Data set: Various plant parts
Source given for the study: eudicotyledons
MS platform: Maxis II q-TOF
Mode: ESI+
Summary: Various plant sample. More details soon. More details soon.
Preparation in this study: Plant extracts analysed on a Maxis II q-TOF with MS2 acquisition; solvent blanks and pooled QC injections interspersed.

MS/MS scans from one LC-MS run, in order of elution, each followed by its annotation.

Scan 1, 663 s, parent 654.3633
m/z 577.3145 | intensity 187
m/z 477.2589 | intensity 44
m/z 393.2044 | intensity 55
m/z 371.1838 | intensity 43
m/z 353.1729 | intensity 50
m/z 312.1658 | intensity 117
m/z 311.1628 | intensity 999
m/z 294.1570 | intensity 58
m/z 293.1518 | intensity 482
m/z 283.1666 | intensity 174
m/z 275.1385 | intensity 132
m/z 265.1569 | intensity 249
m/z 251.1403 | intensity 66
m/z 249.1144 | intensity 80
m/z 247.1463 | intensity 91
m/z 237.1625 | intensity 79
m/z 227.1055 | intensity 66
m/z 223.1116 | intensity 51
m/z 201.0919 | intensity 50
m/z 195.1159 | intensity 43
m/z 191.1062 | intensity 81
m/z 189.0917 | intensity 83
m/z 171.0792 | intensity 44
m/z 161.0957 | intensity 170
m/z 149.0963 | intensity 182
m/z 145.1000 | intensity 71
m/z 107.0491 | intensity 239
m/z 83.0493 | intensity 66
Ion C37H52NO9+, likely [M+NH4]+ of C37H48O9; structure open. Class: Prenol lipids. Estimated probability 0.99.
Peak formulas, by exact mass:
  m/z 83.0493 C5H7O+
  m/z 107.0491 C7H7O+
  m/z 145.1000 C11H13+
  m/z 149.0963 C10H13O+
  m/z 161.0957 C11H13O+
  m/z 171.0792 C12H11O+
  m/z 191.1062 C12H15O2+
  m/z 195.1159 C15H15+
  m/z 223.1116 C16H15O+
  m/z 227.1055 C15H15O2+
  m/z 237.1625 C18H21+
  m/z 247.1463 C19H19+
  m/z 265.1569 C19H21O+
  m/z 283.1666 C19H23O2+
  m/z 293.1518 C20H21O2+
  m/z 311.1628 C20H23O3+
  m/z 353.1729 C22H25O4+
  m/z 371.1838 C22H27O5+
  m/z 393.2044 C25H29O4+
  m/z 477.2589 C30H37O5+ loss of C7H15NO4
  m/z 577.3145 C35H45O7+ loss of C2H7NO2

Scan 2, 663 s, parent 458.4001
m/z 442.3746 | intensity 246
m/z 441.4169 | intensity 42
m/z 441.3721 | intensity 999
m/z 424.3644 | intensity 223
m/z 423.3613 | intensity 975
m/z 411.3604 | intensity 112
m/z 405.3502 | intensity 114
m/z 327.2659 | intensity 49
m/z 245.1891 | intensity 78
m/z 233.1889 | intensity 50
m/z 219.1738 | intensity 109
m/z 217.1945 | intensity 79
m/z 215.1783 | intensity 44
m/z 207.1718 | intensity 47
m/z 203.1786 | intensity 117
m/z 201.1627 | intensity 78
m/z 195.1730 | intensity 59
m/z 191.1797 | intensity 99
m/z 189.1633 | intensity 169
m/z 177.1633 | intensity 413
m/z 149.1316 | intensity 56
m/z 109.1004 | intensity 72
Ion C30H52NO2+, likely [M+NH4]+ of C30H48O2; structure open. Estimated probability 0.97.
Peak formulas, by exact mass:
  m/z 109.1004 C8H13+
  m/z 149.1316 C11H17+
  m/z 177.1633 C13H21+
  m/z 189.1633 C14H21+
  m/z 191.1797 C14H23+
  m/z 195.1730 C13H23O+
  m/z 201.1627 C15H21+
  m/z 203.1786 C15H23+
  m/z 215.1783 C16H23+
  m/z 217.1945 C16H25+
  m/z 219.1738 C15H23O+
  m/z 233.1889 C16H25O+
  m/z 245.1891 C17H25O+
  m/z 327.2659 C23H35O+ loss of C7H17NO
  m/z 405.3502 C30H45+ loss of 2 H2O + NH3
  m/z 411.3604 C29H47O+ loss of CH5NO
  m/z 423.3613 C30H47O+ loss of H2O + NH3
  m/z 441.3721 C30H49O2+ loss of NH3

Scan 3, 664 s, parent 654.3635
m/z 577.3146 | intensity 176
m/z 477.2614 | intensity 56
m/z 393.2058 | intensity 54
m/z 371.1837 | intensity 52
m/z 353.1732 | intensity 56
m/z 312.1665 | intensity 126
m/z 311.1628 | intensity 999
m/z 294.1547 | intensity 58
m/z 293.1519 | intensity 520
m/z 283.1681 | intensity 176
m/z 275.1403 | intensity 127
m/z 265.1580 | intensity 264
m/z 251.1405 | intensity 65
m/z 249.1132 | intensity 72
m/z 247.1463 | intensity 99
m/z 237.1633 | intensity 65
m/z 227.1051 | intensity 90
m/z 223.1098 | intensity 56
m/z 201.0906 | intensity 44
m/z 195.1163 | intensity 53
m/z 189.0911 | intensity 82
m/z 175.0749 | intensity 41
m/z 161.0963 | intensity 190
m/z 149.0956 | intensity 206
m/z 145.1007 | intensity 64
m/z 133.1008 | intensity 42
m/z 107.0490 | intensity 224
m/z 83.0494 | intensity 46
Ion C37H52NO9+, likely [M+NH4]+ of C37H48O9; structure open. Class: Prenol lipids. Estimated probability 1.00.
Peak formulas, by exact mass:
  m/z 83.0494 C5H7O+
  m/z 107.0490 C7H7O+
  m/z 145.1007 C11H13+
  m/z 149.0956 C10H13O+
  m/z 161.0963 C11H13O+
  m/z 175.0749 C11H11O2+
  m/z 189.0911 C12H13O2+
  m/z 195.1163 C15H15+
  m/z 201.0906 C13H13O2+
  m/z 223.1098 C16H15O+
  m/z 227.1051 C15H15O2+
  m/z 237.1633 C18H21+
  m/z 247.1463 C19H19+
  m/z 251.1405 C18H19O+
  m/z 265.1580 C19H21O+
  m/z 275.1403 C20H19O+
  m/z 283.1681 C19H23O2+
  m/z 293.1519 C20H21O2+
  m/z 311.1628 C20H23O3+
  m/z 353.1732 C22H25O4+
  m/z 371.1837 C22H27O5+
  m/z 393.2058 C25H29O4+
  m/z 477.2614 C30H37O5+ loss of C7H15NO4
  m/z 577.3146 C35H45O7+ loss of C2H7NO2

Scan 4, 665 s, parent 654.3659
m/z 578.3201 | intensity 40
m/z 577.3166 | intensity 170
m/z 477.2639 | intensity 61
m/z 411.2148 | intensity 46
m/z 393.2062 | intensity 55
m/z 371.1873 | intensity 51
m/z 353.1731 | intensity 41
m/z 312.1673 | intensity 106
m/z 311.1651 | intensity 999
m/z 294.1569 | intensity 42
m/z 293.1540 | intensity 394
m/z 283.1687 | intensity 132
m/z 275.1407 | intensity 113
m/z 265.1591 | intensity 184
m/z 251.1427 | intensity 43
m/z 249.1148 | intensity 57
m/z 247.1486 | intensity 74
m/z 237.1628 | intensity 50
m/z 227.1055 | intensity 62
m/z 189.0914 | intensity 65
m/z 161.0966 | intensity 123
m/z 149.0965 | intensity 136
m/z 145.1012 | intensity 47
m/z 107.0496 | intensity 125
The ion is C37H52NO9+. Class: Prenol lipids. Estimated probability 1.00.
Peak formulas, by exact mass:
  m/z 107.0496 C7H7O+
  m/z 145.1012 C11H13+
  m/z 149.0965 C10H13O+
  m/z 161.0966 C11H13O+
  m/z 189.0914 C12H13O2+
  m/z 227.1055 C15H15O2+
  m/z 237.1628 C18H21+
  m/z 247.1486 C19H19+
  m/z 251.1427 C18H19O+
  m/z 265.1591 C19H21O+
  m/z 275.1407 C20H19O+
  m/z 283.1687 C19H23O2+
  m/z 293.1540 C20H21O2+
  m/z 353.1731 C22H25O4+
  m/z 393.2062 C25H29O4+
  m/z 411.2148 C25H31O5+
  m/z 477.2639 C30H37O5+ loss of C7H15NO4
  m/z 577.3166 C35H45O7+ loss of C2H7NO2

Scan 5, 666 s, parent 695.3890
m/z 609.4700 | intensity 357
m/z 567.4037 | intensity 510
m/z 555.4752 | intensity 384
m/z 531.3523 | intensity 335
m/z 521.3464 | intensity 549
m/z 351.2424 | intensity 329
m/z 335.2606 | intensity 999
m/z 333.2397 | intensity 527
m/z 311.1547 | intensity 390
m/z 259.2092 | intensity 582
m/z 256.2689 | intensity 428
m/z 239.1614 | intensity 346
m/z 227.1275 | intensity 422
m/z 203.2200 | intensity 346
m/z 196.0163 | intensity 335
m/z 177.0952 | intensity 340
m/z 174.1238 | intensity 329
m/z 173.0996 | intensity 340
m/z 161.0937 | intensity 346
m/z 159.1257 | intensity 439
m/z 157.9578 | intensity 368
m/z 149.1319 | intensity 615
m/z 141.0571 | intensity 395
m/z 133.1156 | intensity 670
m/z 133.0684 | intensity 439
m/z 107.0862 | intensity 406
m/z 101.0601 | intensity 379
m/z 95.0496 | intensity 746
The ion is C39H55N2O9+. This ion alone may not settle the call. Estimated probability 0.97.
Peak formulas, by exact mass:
  m/z 95.0496 C6H7O+
  m/z 101.0601 C5H9O2+
  m/z 141.0571 C10H7N+•
  m/z 149.1319 C11H17+
  m/z 227.1275 C12H19O4+
  m/z 311.1547 C22H19N2+
  m/z 333.2397 C21H33O3+
  m/z 335.2606 C24H33N+•
  m/z 351.2424 C23H31N2O+
  m/z 521.3464 C30H49O7+ loss of C9H6N2O2
  m/z 567.4037 C36H55O5+ loss of C3N2O4

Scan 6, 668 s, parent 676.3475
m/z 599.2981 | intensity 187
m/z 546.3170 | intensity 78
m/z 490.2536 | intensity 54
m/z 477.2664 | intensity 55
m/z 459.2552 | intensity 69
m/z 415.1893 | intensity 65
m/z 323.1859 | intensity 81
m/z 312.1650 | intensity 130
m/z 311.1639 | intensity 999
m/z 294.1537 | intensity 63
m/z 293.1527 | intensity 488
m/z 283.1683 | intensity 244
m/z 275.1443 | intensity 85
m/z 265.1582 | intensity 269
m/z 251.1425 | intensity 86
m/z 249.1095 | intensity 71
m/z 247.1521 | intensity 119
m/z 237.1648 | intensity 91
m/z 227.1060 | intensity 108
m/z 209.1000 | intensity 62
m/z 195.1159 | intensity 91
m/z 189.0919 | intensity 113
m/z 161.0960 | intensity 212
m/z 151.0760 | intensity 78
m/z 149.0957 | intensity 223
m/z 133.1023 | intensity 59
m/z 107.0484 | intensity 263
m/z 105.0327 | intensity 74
Ion C39H50NO9+, likely [M+NH4]+ of C39H46O9; structure open. Class: Prenol lipids. Estimated probability 0.95.
Peak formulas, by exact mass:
  m/z 105.0327 C7H5O+
  m/z 107.0484 C7H7O+
  m/z 149.0957 C10H13O+
  m/z 161.0960 C11H13O+
  m/z 195.1159 C15H15+
  m/z 209.1000 C8H17O6+
  m/z 227.1060 C15H15O2+
  m/z 247.1521 C12H23O5+
  m/z 251.1425 C18H19O+
  m/z 265.1582 C19H21O+
  m/z 283.1683 C19H23O2+
  m/z 293.1527 C20H21O2+
  m/z 311.1639 C20H23O3+
  m/z 323.1859 C18H27O5+
  m/z 415.1893 C27H27O4+
  m/z 459.2552 C23H39O9+
  m/z 599.2981 C37H43O7+ loss of C2H7NO2

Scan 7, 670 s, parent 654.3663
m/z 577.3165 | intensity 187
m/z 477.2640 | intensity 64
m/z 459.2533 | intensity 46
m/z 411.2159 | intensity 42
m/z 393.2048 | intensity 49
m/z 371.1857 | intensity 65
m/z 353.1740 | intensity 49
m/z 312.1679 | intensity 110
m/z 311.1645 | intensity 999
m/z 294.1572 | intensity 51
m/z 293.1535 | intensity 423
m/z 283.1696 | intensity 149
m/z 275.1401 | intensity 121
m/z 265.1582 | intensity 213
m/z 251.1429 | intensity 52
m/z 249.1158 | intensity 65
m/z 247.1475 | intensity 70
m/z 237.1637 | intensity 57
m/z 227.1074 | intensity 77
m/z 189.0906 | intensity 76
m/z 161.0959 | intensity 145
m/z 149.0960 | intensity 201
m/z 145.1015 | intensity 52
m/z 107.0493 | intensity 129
Ion C37H52NO9+, likely [M+NH4]+ of C37H48O9; structure open. Class: Prenol lipids. Estimated probability 1.00.
Peak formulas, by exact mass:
  m/z 107.0493 C7H7O+
  m/z 145.1015 C11H13+
  m/z 149.0960 C10H13O+
  m/z 161.0959 C11H13O+
  m/z 189.0906 C12H13O2+
  m/z 237.1637 C18H21+
  m/z 247.1475 C19H19+
  m/z 251.1429 C18H19O+
  m/z 265.1582 C19H21O+
  m/z 283.1696 C19H23O2+
  m/z 293.1535 C20H21O2+
  m/z 311.1645 C20H23O3+
  m/z 353.1740 C22H25O4+
  m/z 371.1857 C22H27O5+
  m/z 393.2048 C25H29O4+
  m/z 411.2159 C25H31O5+
  m/z 459.2533 C30H35O4+ loss of C7H17NO5
  m/z 477.2640 C30H37O5+ loss of C7H15NO4
  m/z 577.3165 C35H45O7+ loss of C2H7NO2

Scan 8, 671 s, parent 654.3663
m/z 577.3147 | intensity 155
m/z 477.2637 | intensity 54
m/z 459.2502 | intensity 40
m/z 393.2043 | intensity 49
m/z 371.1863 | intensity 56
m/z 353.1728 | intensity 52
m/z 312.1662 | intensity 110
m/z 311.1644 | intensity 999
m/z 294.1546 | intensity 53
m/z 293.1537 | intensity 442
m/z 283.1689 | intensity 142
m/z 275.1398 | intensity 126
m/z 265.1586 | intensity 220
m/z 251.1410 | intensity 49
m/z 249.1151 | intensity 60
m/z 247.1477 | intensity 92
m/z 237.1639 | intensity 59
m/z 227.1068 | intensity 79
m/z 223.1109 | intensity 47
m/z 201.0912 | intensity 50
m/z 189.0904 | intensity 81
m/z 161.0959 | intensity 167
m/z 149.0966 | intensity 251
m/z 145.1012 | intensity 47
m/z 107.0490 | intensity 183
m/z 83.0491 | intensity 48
Ion C37H52NO9+, likely [M+NH4]+ of C37H48O9; structure open. Class: Prenol lipids. Estimated probability 1.00.
Peak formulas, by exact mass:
  m/z 83.0491 C5H7O+
  m/z 107.0490 C7H7O+
  m/z 145.1012 C11H13+
  m/z 149.0966 C10H13O+
  m/z 161.0959 C11H13O+
  m/z 189.0904 C12H13O2+
  m/z 201.0912 C13H13O2+
  m/z 223.1109 C16H15O+
  m/z 227.1068 C15H15O2+
  m/z 237.1639 C18H21+
  m/z 247.1477 C19H19+
  m/z 251.1410 C18H19O+
  m/z 265.1586 C19H21O+
  m/z 283.1689 C19H23O2+
  m/z 293.1537 C20H21O2+
  m/z 311.1644 C20H23O3+
  m/z 353.1728 C22H25O4+
  m/z 393.2043 C25H29O4+
  m/z 459.2502 C30H35O4+ loss of C7H17NO5
  m/z 477.2637 C30H37O5+ loss of C7H15NO4
  m/z 577.3147 C35H45O7+ loss of C2H7NO2
